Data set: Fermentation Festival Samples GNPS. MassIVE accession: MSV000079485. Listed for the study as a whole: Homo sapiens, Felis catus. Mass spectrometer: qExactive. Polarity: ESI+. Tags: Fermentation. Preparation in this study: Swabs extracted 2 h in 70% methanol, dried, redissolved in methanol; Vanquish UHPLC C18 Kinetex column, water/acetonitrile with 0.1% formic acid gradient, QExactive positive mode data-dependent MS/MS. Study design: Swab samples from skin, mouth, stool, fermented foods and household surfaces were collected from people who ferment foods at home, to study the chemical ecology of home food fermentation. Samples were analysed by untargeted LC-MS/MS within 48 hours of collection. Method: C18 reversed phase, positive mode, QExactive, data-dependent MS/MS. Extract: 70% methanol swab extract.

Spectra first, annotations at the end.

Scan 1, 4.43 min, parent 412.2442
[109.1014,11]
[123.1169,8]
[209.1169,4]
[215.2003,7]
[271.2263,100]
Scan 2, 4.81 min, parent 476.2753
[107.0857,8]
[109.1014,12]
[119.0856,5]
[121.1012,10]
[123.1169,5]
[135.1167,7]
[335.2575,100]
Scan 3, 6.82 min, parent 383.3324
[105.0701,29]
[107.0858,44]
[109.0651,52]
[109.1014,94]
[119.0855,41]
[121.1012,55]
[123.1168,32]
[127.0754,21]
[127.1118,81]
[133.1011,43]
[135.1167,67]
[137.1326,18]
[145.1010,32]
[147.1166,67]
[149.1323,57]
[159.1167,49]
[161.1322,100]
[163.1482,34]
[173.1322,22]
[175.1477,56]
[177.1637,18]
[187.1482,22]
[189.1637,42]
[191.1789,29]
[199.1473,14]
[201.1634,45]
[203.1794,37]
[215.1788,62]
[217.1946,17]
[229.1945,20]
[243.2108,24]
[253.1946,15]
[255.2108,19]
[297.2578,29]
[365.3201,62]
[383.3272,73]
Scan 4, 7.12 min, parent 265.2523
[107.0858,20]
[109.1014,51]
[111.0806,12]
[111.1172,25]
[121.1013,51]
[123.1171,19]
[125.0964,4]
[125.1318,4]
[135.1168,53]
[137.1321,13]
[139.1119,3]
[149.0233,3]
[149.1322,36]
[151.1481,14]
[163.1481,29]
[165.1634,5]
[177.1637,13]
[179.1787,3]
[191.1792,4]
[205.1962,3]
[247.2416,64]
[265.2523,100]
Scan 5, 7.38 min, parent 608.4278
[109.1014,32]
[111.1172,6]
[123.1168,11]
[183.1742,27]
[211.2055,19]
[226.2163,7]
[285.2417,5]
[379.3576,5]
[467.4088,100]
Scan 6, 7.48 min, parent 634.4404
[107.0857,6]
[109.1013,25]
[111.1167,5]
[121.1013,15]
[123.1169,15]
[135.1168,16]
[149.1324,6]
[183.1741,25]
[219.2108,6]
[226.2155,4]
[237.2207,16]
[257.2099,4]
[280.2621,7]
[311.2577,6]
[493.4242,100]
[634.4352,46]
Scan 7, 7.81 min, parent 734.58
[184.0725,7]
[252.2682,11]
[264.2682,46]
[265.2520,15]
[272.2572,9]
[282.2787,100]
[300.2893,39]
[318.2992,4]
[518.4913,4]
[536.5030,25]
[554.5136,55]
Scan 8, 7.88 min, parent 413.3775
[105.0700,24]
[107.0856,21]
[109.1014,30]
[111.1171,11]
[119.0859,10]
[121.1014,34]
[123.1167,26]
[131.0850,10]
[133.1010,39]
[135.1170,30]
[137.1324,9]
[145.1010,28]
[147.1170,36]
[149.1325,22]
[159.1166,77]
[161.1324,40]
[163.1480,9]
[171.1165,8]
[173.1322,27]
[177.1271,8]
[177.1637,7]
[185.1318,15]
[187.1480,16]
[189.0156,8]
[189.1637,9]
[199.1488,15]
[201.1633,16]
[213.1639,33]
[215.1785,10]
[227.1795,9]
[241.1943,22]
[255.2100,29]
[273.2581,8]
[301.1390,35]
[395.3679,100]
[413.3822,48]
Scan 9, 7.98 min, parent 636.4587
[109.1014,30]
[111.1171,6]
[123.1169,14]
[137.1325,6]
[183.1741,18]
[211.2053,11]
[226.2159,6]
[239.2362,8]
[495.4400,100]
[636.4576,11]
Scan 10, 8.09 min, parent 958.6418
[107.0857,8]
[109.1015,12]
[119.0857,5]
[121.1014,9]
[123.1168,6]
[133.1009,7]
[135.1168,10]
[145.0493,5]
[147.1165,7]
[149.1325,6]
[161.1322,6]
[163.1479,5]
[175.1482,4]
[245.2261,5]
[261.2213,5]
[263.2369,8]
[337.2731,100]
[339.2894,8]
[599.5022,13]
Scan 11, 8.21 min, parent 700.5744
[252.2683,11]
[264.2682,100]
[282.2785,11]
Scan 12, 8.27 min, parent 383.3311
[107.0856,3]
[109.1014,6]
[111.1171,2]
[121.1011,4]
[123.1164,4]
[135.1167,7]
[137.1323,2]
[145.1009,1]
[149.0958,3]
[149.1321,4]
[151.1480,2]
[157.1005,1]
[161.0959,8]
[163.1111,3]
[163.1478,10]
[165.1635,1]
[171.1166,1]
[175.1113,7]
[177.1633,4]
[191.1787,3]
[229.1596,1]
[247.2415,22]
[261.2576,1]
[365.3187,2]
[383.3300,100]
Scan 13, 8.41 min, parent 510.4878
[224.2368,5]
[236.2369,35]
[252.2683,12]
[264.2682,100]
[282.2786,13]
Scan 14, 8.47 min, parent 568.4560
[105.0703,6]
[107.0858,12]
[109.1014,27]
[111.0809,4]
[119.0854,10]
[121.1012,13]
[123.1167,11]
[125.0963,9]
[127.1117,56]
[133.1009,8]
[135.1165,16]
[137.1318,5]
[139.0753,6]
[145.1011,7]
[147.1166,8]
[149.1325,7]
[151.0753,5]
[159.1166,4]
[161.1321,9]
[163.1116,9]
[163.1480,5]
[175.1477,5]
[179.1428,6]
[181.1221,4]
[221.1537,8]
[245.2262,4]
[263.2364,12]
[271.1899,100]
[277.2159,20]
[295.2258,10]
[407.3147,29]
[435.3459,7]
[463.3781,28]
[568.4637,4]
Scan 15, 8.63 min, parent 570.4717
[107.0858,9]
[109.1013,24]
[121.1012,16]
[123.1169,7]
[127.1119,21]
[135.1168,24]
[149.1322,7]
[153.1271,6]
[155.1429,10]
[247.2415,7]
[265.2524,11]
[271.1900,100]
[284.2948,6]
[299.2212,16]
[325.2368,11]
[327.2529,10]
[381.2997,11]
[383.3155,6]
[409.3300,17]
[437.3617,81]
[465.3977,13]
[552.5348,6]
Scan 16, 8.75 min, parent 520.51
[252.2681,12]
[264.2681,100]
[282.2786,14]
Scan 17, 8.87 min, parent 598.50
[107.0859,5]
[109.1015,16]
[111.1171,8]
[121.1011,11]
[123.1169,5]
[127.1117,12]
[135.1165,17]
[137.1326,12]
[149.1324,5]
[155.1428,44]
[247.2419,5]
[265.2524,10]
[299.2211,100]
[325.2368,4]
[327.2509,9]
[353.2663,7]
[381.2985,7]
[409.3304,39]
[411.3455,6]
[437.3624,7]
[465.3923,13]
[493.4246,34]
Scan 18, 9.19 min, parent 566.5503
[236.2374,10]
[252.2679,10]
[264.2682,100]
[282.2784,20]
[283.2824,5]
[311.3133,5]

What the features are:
1 (412.2442): [M+H]+ of LPE 13:0, C18H38NO7P (rule-based lipid annotation).
2 (476.2753): Fragments are those of a lysophosphatidylethanolamine. Mass fits LPE 18:3, C23H42NO7P, as [M+H]+.
3 (383.3324): Losses: H2O (water) to 365.3201. [M+H-H2O]+ of 24-oxocholesterol (LMST01010133) (C27H44O2); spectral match. CC(C)C(=O)CCC(C)C1CCC2C3CC=C4CC(O)CCC4(C)C3CCC12C. (Lipids and lipid-like molecules > Steroids and steroid derivatives)
4 (265.2523): Unassigned.
5 (608.4278): phosphatidylethanolamine; PE 26:0; C31H62NO8P; [M+H]+. Sum composition; the individual chains are not resolved.
6 (634.4404): Lipid: PE 28:1 (C33H64NO8P, [M+H]+).
7 (734.5800): Tentative: HexCer 34:0;O4 (C40H79NO10, [M+H]+).
8 (413.3775): Unknown.
9 (636.4587): Lipid: PE 28:0 (C33H66NO8P, [M+H]+).
10 (958.6418): DGDG 18:2_18:2, C51H88O15, [M+NH4]+; digalactosyldiacylglycerol by its class-specific fragments.
11 (700.5744): Level 3: HexCer 18:1;O2/16:0 | C40H77NO8 | [M+H]+.
12 (383.3311): Fragment formulas: 247.2415 C18H31+, 163.1478 C12H19+. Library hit: Cholest-4,6-Dien-3-One; C27H42O; [M+H]+; CC(C)CCCC(C)C1CCC2C3C=CC4=CC(=O)CCC4(C)C3CCC12C. Ambiguous: CC(C)CCCC(C)C1CCC2C3=CC=C4CC(=O)CCC4(C)C3CCC21C fits too. Class: Lipids and lipid-like molecules > Steroids and steroid derivatives.
13 (510.4878): Lipid: Cer 32:1;O2 (C32H63NO3, [M+H]+).
14 (568.4560): triacylglycerol; TG 30:2; C33H58O6; [M+NH4]+.
15 (570.4717): [M+NH4]+ of TG 30:1, C33H60O6 (rule-based lipid annotation).
16 (520.5100): Lipid: Cer 18:1;O2/16:0 (C34H67NO3, [M+H-H2O]+). Double-bond positions are not determined.
17 (598.5000): [M+NH4]+ of TG 32:1, C35H64O6 (rule-based lipid annotation).
18 (566.5503): Peaks explained: 282.2784 C18H36NO+, 264.2682 C18H34N+, 252.2679 C17H34N+, 236.2374 C16H30N+. ceramide; Cer 18:1;O2/18:0; C36H71NO3; [M+H]+.
